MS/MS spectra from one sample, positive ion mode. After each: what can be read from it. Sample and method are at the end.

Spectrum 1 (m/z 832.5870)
832.586 / 100 "C48H83NO8P+ (precursor)"
184.074 / 20 "C5H15NO4P+"
828.555 / 10
645.488 / 5 "C36H70O7P+"
769.481 / 4
829.952 / 2
Result: Lipid: PC 40:7 (C48H82NO8P, [M+H]+). Retention 362 s.

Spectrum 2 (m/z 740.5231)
599.504 / 100 "C39H67O4+"
740.525 / 89 "C41H75NO8P+ (precursor)"
575.505 / 41 "C37H67O4+"
716.524 / 20
313.274 / 11 "C19H37O3+"
Result: Lipid: PE 36:4 (C41H74NO8P, [M+H]+). Retention 383 s.

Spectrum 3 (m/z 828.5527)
828.553 / 100 "C46H80NNaO8P+ (precursor)"
769.480 / 22 "C43H71NaO8P+ loss of C3H9N"
645.487 / 18
804.556 / 4
816.568 / 2
770.573 / 2
623.503 / 2
825.932 / 1
Result: C46H80NNaO8P+; most likely C46H80NO8P as [M+Na]+. No structure assigned. Likely class: Glycerophospholipids. (p = 0.91). Retention 361 s.

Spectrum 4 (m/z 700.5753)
682.563 / 100 "C40H76NO7+ loss of H2O"
520.510 / 49 "C34H66NO2+"
264.269 / 48 "C18H34N+"
700.574 / 35 "C40H78NO8+ (precursor)"
502.499 / 13 "C34H64NO+"
683.480 / 8
538.520 / 7 "C34H68NO3+"
282.280 / 5 "C18H36NO+"
Result: Fragments are those of a hexosylceramide. Mass fits HexCer 18:1;O2/16:0, C40H77NO8, as [M+H]+. Retention 368 s.

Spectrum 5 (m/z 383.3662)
383.370 / 100 "C28H47+ (precursor)"
161.134 / 15 "C12H17+"
147.118 / 12 "C11H15+"
175.149 / 6 "C13H19+"
149.133 / 5 "C11H17+"
215.182 / 4
189.164 / 4 "C14H21+"
177.166 / 3
135.115 / 3
203.180 / 3 "C15H23+"
243.209 / 3
229.204 / 3
159.118 / 2 "C12H15+"
133.101 / 2 "C10H13+"
207.221 / 2
201.161 / 2
285.262 / 2
247.244 / 2 "C18H31+"
Result: Composition C28H47+; not identified further. Likely class: Steroids and steroid derivatives. (p = 1.00). Retention 377 s.
Structure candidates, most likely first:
Campesterol, CC(C)C(C)CCC(C)C1CCC2C3CC=C4CC(O)CCC4(C)C3CCC12C as [M+H-H2O]+ (0.30)
6alpha-hydroxycampestanol, CC(C)C(C)CCC(C)C1CCC2C3CC(O)C4CC(O)CCC4(C)C3CCC12C as [M+H-2H2O]+ (0.04)
not listed (0.66)

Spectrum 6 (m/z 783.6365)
184.074 / 100 "C5H15NO4P+"
579.536 / 50
185.077 / 20
781.094 / 9
768.568 / 6
Result: Lipid: SM 40:3;O2 (C45H87N2O6P, [M+H]+). Retention 381 s.

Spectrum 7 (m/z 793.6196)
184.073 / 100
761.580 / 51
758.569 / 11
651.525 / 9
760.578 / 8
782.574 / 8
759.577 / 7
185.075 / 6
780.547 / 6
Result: Not annotated. Retention 374 s.

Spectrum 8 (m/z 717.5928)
717.592 / 100 "C40H82N2O6P+ (precursor)"
184.074 / 43 "C5H15NO4P+"
681.474 / 19
698.501 / 4
Result: Fragments are those of a sphingomyelin. Mass fits SM 35:1;O2, C40H81N2O6P, as [M+H]+. Retention 365 s.

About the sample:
Species: Mus musculus
Sample metadata: time: 10.4 months of age; material: plasma; method: QTOF positive mode; treatment: control diet (maternal)
Project: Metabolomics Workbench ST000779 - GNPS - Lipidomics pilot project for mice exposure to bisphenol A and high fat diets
